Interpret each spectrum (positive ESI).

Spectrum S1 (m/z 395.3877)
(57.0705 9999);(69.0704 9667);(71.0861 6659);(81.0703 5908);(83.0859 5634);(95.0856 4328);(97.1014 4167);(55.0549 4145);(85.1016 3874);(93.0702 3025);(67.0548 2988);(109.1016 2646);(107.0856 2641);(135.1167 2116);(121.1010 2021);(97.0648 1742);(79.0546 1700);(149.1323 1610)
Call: Ion formula C26H51O2+; adduct and structure open. Estimated probability 0.98. tR 9.4 min.
Fragment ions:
55.0549 = C4H7+
57.0705 = C4H9+
67.0548 = C5H7+
69.0704 = C5H9+
71.0861 = C5H11+
79.0546 = C6H7+
81.0703 = C6H9+
83.0859 = C6H11+
85.1016 = C6H13+
93.0702 = C7H9+
95.0856 = C7H11+
97.0648 = C6H9O+
97.1014 = C7H13+
107.0856 = C8H11+
109.1016 = C8H13+
121.1010 = C9H13+
135.1167 = C10H15+
149.1323 = C11H17+

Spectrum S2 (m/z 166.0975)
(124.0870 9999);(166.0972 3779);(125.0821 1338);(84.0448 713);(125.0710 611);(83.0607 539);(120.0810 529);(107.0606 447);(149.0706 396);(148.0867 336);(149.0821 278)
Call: Ion formula C8H12N3O+; adduct and structure open. Estimated probability 0.99. tR 9.4 min.
Fragment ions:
83.0607 = C4H7N2+ loss of C4H5NO
84.0448 = C4H6NO+ loss of C4H6N2
107.0606 = C6H7N2+ loss of C2H5NO
124.0870 = C6H10N3+ loss of C2H2O
125.0710 = C6H9N2O+ loss of C2H3N
166.0972 = C8H12N3O+ precursor

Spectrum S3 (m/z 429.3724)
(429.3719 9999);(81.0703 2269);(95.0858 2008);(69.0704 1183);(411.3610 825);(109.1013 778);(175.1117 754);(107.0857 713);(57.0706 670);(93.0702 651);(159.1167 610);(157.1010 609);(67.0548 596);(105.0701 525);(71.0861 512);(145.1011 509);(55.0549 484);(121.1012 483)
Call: Level 3: related to the [M+H-H2O]+ ion of cholestan-6-oxo-3,5-diol (LMST01010126), CC(C)CCCC(C)C1CCC2C3CC(=O)C4(O)CC(O)CCC4(C)C3CCC12C, with +C2H4 (+28.0313 Da). Ion formula C29H49O2+. The link is tentative. tR 9.4 min.
Fragment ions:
55.0549 = C4H7+
57.0706 = C4H9+
67.0548 = C5H7+
69.0704 = C5H9+
71.0861 = C5H11+
81.0703 = C6H9+
93.0702 = C7H9+
95.0858 = C7H11+
105.0701 = C8H9+
107.0857 = C8H11+
109.1013 = C8H13+
121.1012 = C9H13+
145.1011 = C11H13+
157.1010 = C12H13+
159.1167 = C12H15+
175.1117 = C12H15O+
411.3610 = C29H47O+ loss of H2O
429.3719 = C29H49O2+ precursor

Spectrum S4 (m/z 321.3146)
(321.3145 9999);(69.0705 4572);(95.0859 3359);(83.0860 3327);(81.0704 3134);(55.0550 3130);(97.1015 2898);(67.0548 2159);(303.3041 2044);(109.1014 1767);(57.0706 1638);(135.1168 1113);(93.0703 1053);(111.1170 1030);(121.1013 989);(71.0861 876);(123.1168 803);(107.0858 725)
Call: Ion formula C22H41O+; adduct and structure open. Class: Fatty Acyls. Estimated probability 1.00. tR 9.2 min.
Fragment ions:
55.0550 = C4H7+
57.0706 = C4H9+
67.0548 = C5H7+
69.0705 = C5H9+
71.0861 = C5H11+
81.0704 = C6H9+
83.0860 = C6H11+
93.0703 = C7H9+
95.0859 = C7H11+
97.1015 = C7H13+
107.0858 = C8H11+
109.1014 = C8H13+
111.1170 = C8H15+
121.1013 = C9H13+
123.1168 = C9H15+
135.1168 = C10H15+
303.3041 = C22H39+ loss of H2O
321.3145 = C22H41O+ precursor

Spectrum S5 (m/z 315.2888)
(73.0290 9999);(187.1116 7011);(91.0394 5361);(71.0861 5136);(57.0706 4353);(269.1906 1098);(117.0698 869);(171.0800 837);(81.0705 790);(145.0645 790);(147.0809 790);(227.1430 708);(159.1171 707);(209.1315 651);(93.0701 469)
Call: Likely formula C19H38O3 ([M+H]+, ion C19H39O3+). Estimated probability 0.94. tR 9.1 min.
Fragment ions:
57.0706 = C4H9+
71.0861 = C5H11+
73.0290 = C3H5O2+
81.0705 = C6H9+
91.0394 = C3H7O3+
93.0701 = C7H9+
Candidates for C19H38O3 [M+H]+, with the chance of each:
0.20 hexadecyl 3-hydroxypropanoate, CCCCCCCCCCCCCCCCOC(=O)CCO
0.06 hexadecyl 2-hydroxypropanoate, CCCCCCCCCCCCCCCCOC(=O)C(C)O
0.74 something else

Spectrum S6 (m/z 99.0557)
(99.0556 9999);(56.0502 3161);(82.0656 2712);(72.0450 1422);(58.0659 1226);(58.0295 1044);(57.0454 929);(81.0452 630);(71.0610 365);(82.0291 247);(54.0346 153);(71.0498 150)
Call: Ion formula C4H7N2O+; adduct and structure open. Estimated probability 1.00. tR 9.3 min.
Fragment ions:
54.0346 = C3H4N+ loss of CH3NO
56.0502 = C3H6N+ loss of HNCO
57.0454 = C2H5N2+ loss of C2H2O
58.0295 = C2H4NO+ loss of C2H3N
71.0610 = C3H7N2+ loss of CO
72.0450 = C3H6NO+ loss of HCN
81.0452 = C4H5N2+ loss of H2O
82.0291 = C4H4NO+ loss of NH3
99.0556 = C4H7N2O+ precursor

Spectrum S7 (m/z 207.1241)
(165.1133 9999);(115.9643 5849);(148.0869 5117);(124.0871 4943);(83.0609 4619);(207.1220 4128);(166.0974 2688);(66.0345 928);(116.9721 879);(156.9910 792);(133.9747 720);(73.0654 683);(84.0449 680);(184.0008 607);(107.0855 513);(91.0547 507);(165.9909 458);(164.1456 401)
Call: Ion formula C10H15N4O+; adduct and structure open. Estimated probability 0.95. tR 9.4 min.
Fragment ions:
66.0345 = C4H4N+
73.0654 = C4H9O+
83.0609 = C4H7N2+
84.0449 = C4H6NO+
91.0547 = C7H7+
107.0855 = C8H11+
124.0871 = C6H10N3+ loss of C4H5NO
148.0869 = C8H10N3+ loss of C2H5NO
165.1133 = C8H13N4+ loss of C2H2O
166.0974 = C8H12N3O+ loss of C2H3N
207.1220 = C10H15N4O+ precursor

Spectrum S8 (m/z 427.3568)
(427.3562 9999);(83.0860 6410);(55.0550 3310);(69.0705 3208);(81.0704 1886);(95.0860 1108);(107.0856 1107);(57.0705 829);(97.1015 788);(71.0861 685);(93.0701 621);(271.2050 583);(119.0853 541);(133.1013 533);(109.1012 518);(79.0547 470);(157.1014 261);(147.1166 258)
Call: Likely formula C29H46O2 ([M+H]+, ion C29H47O2+). Class: Steroids and steroid derivatives. Estimated probability 0.94. tR 9.2 min.
Fragment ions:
55.0550 = C4H7+
57.0705 = C4H9+
69.0705 = C5H9+
71.0861 = C5H11+
79.0547 = C6H7+
81.0704 = C6H9+
83.0860 = C6H11+
93.0701 = C7H9+
95.0860 = C7H11+
97.1015 = C7H13+
107.0856 = C8H11+
109.1012 = C8H13+
119.0853 = C9H11+
133.1013 = C10H13+
147.1166 = C11H15+
157.1014 = C12H13+
271.2050 = C19H27O+
427.3562 = C29H47O2+ precursor
Candidates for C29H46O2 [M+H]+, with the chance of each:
0.10 6-Hydroxystigmasta-4,22-dien-3-one, CCC(C=CC(C)C1CCC2C3CC(O)C4=CC(=O)CCC4(C)C3CCC12C)C(C)C
0.10 7-Oxostigmasterol, CCC(C=CC(C)C1CCC2C3C(=O)C=C4CC(O)CCC4(C)C3CCC12C)C(C)C
0.07 CCC(C=CC(C)C1CCC2C3CC(=O)C4CC5OC5CC4(C)C3CCC12C)C(C)C
0.04 CCC(C=CC(C)C1CCC2C3CC=C4CC(O)CC(=O)C4(C)C3CCC12C)C(C)C
0.69 something else

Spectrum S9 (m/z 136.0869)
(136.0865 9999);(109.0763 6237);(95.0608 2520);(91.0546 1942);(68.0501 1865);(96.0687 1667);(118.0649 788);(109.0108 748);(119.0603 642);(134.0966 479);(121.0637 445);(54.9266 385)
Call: Ion formula C7H10N3+; adduct and structure open. Estimated probability 1.00. tR 9.2 min.
Fragment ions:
68.0501 = C4H6N+ loss of C3H4N2
95.0608 = C5H7N2+ loss of C2H3N
109.0763 = C6H9N2+ loss of HCN
119.0603 = C7H7N2+ loss of NH3
136.0865 = C7H10N3+ precursor

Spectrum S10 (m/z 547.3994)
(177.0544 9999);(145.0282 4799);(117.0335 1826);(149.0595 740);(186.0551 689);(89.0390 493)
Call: Ion formula C33H55O6+; adduct and structure open. Class: Cinnamic acids and derivatives. Estimated probability 0.99. tR 9.4 min.
Fragment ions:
89.0390 = C7H5+
117.0335 = C8H5O+
145.0282 = C9H5O2+
149.0595 = C9H9O2+
177.0544 = C10H9O3+

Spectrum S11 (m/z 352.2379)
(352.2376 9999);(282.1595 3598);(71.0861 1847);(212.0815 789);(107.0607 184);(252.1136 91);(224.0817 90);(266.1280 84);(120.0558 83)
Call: C22H29N3O, [M+H]+, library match (level 2). SMILES CCC(C)(C)c1cc(-n2nc3ccccc3n2)c(O)c(C(C)(C)CC)c1. (Organoheterocyclic compounds / Azoles). tR 9.5 min.
Fragment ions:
71.0861 = C5H11+ (*C(C)(C)CC)
107.0607 = C6H7N2+
120.0558 = C6H6N3+ (*n1nc2ccccc2n1)
212.0815 = C12H10N3O+
224.0817 = C13H10N3O+
252.1136 = C15H14N3O+
282.1595 = C17H20N3O+ loss of C5H10
352.2376 = C22H30N3O+ precursor

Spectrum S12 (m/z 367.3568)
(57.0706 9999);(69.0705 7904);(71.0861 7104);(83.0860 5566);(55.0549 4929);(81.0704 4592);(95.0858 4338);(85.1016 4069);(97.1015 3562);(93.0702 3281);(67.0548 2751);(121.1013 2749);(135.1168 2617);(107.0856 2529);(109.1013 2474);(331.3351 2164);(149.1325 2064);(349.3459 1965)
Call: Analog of FA 18:1; mass difference +84.0939, +C6H12. Ion C24H47O2+, neutral C24H46O2. Most simply C6H12 more (longer chain), position undetermined. The formula is firmer than the structure. tR 9.0 min.
Fragment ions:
55.0549 = C4H7+
57.0706 = C4H9+
67.0548 = C5H7+
69.0705 = C5H9+
71.0861 = C5H11+
81.0704 = C6H9+
83.0860 = C6H11+
85.1016 = C6H13+
93.0702 = C7H9+
95.0858 = C7H11+
97.1015 = C7H13+
107.0856 = C8H11+
109.1013 = C8H13+
121.1013 = C9H13+
135.1168 = C10H15+
149.1325 = C11H17+
331.3351 = C24H43+ loss of 2 H2O
349.3459 = C24H45O+ loss of H2O

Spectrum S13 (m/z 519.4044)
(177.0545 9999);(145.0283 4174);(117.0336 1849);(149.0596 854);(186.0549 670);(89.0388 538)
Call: Ion formula C32H55O5+; adduct and structure open. Class: Cinnamic acids and derivatives. Estimated probability 1.00. tR 9.5 min.
Fragment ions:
89.0388 = C7H5+
117.0336 = C8H5O+
145.0283 = C9H5O2+
149.0596 = C9H9O2+
177.0545 = C10H9O3+

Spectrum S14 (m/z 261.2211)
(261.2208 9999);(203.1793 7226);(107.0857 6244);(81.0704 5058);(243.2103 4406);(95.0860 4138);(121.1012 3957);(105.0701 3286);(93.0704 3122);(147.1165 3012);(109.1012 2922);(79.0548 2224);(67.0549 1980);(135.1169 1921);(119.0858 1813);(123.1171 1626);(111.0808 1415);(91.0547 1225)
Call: Ion formula C18H29O+; adduct and structure open. Estimated probability 1.00. tR 9.0 min.
Fragment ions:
67.0549 = C5H7+
79.0548 = C6H7+
81.0704 = C6H9+
91.0547 = C7H7+
93.0704 = C7H9+
95.0860 = C7H11+
105.0701 = C8H9+
107.0857 = C8H11+
109.1012 = C8H13+
111.0808 = C7H11O+
119.0858 = C9H11+
121.1012 = C9H13+
123.1171 = C9H15+
135.1169 = C10H15+
147.1165 = C11H15+
203.1793 = C15H23+ loss of C3H6O
243.2103 = C18H27+ loss of H2O
261.2208 = C18H29O+ precursor

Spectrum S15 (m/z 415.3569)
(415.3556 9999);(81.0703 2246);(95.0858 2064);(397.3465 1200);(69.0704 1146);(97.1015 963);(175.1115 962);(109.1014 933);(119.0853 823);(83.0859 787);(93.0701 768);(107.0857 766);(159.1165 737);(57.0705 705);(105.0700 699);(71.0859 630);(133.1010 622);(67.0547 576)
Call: Likely formula C28H46O2 ([M+H]+, ion C28H47O2+). Class: Steroids and steroid derivatives. Estimated probability 0.84. tR 9.1 min.
Fragment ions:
57.0705 = C4H9+
67.0547 = C5H7+
69.0704 = C5H9+
71.0859 = C5H11+
81.0703 = C6H9+
83.0859 = C6H11+
93.0701 = C7H9+
95.0858 = C7H11+
97.1015 = C7H13+
105.0700 = C8H9+
107.0857 = C8H11+
109.1014 = C8H13+
119.0853 = C9H11+
133.1010 = C10H13+
159.1165 = C12H15+
175.1115 = C12H15O+
397.3465 = C28H45O+ loss of H2O
415.3556 = C28H47O2+ precursor
Candidates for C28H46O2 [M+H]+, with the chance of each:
0.12 7-Ketocampesterol, CC(C)C(C)CCC(C)C1CCC2C3C(=O)C=C4CC(O)CCC4(C)C3CCC12C
0.10 CC(C)C(C)CCC(C)C1CCC2C3C(C=O)=C4CC(O)CCC4(C)C3CCC12C
0.04 5a-Campestan-3,6-dion, CC(C)C(C)CCC(C)C1CCC2C3CC(=O)C4CC(=O)CCC4(C)C3CCC12C
0.04 CCC(CCCC1CCC2C3C(=O)C=C4CC(O)CCC4(C)C3CCC12C)C(C)C
0.03 CC(CCCC(C)(C)C)C1CCC2C3C(=O)C=C4CC(O)CCC4(C)C3CCC12C
0.67 something else

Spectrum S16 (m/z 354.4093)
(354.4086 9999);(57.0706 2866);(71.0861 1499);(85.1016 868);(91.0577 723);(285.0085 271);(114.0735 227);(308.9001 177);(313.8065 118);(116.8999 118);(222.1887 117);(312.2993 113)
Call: Ion formula C24H52N+; adduct and structure open. Class: Organonitrogen compounds. Estimated probability 0.99. tR 9.0 min.
Fragment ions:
57.0706 = C4H9+
71.0861 = C5H11+
85.1016 = C6H13+
354.4086 = C24H52N+ precursor

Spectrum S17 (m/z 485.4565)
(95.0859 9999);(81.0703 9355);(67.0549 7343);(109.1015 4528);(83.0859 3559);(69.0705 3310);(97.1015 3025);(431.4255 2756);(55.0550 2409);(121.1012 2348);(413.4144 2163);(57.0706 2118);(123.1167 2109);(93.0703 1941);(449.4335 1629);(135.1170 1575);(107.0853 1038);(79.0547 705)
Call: Likely formula C30H60O4 ([M+H]+, ion C30H61O4+). Estimated probability 0.98. tR 9.3 min.
Fragment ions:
55.0550 = C4H7+
57.0706 = C4H9+
67.0549 = C5H7+
69.0705 = C5H9+
79.0547 = C6H7+
81.0703 = C6H9+
83.0859 = C6H11+
93.0703 = C7H9+
95.0859 = C7H11+
97.1015 = C7H13+
107.0853 = C8H11+
109.1015 = C8H13+
121.1012 = C9H13+
123.1167 = C9H15+
135.1170 = C10H15+
413.4144 = C30H53+ loss of H8O4
431.4255 = C30H55O+ loss of 3 H2O
Candidates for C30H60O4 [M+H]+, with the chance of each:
0.26 2-[1,2,2-tris(2-hydroxyethyl)cyclodocosyl]ethanol, OCCC1(CCO)CCCCCCCCCCCCCCCCCCCCC1(CCO)CCO
0.05 [1,2,2-tris(hydroxymethyl)cyclohexacosyl]methanol, OCC1(CO)CCCCCCCCCCCCCCCCCCCCCCCCC1(CO)CO
0.05 cyclotriacontane-1,1,2,2-tetrol, OC1(O)CCCCCCCCCCCCCCCCCCCCCCCCCCCCC1(O)O
0.64 something else

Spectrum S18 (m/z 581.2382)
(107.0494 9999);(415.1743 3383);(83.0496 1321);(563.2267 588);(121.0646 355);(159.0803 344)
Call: Likely formula C32H36O10 ([M+H]+, ion C32H37O10+). Estimated probability 0.88. tR 9.5 min.
Fragment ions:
83.0496 = C5H7O+
107.0494 = C7H7O+
415.1743 = C23H27O7+
563.2267 = C32H35O9+ loss of H2O
Candidates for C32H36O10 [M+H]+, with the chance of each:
0.21 O=C(CCc1ccc(O)cc1)OCC(CO)(COC(=O)CCc1ccc(O)cc1)COC(=O)CCc1ccc(O)cc1 (in silico)
0.79 something else

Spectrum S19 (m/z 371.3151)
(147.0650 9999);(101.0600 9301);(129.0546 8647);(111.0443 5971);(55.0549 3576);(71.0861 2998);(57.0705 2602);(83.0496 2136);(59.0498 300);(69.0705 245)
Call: Putatively Di(2-ethylhexyl) adipate (C22H42O4, [M+H]+): CCCCC(CC)COC(=O)CCCCC(=O)OCC(CC)CCCC. Class: Lipids and lipid-like molecules / Fatty Acyls. tR 9.1 min.
Fragment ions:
55.0549 = C4H7+
57.0705 = C4H9+ (*CCCC)
71.0861 = C5H11+
83.0496 = C5H7O+
101.0600 = C5H9O2+
111.0443 = C6H7O2+
129.0546 = C6H9O3+
147.0650 = C6H11O4+

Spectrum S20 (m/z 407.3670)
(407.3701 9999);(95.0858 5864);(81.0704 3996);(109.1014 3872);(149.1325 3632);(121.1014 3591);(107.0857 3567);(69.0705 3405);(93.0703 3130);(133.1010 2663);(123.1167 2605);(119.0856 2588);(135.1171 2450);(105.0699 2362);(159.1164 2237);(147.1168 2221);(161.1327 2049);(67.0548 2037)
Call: Ion formula C30H47+; adduct and structure open. Estimated probability 0.97. tR 9.0 min.
Fragment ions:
67.0548 = C5H7+
69.0705 = C5H9+
81.0704 = C6H9+
93.0703 = C7H9+
95.0858 = C7H11+
105.0699 = C8H9+
107.0857 = C8H11+
109.1014 = C8H13+
119.0856 = C9H11+
121.1014 = C9H13+
123.1167 = C9H15+
133.1010 = C10H13+
135.1171 = C10H15+
147.1168 = C11H15+
149.1325 = C11H17+
159.1164 = C12H15+
161.1327 = C12H17+
407.3701 = C30H47+ precursor

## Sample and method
Instrument: Q Exactive Plus
This injection: extract: methanol/dichloromethane/ethyl acetate/acetonitrile 1:1:1:1; state: OK; material: backyard soil; setting: city: Oklahoma City; method: C18 reverse phase, positive mode, Q Exactive Plus
Project: Universtiy of Oklahoma USA soils 2019
MassIVE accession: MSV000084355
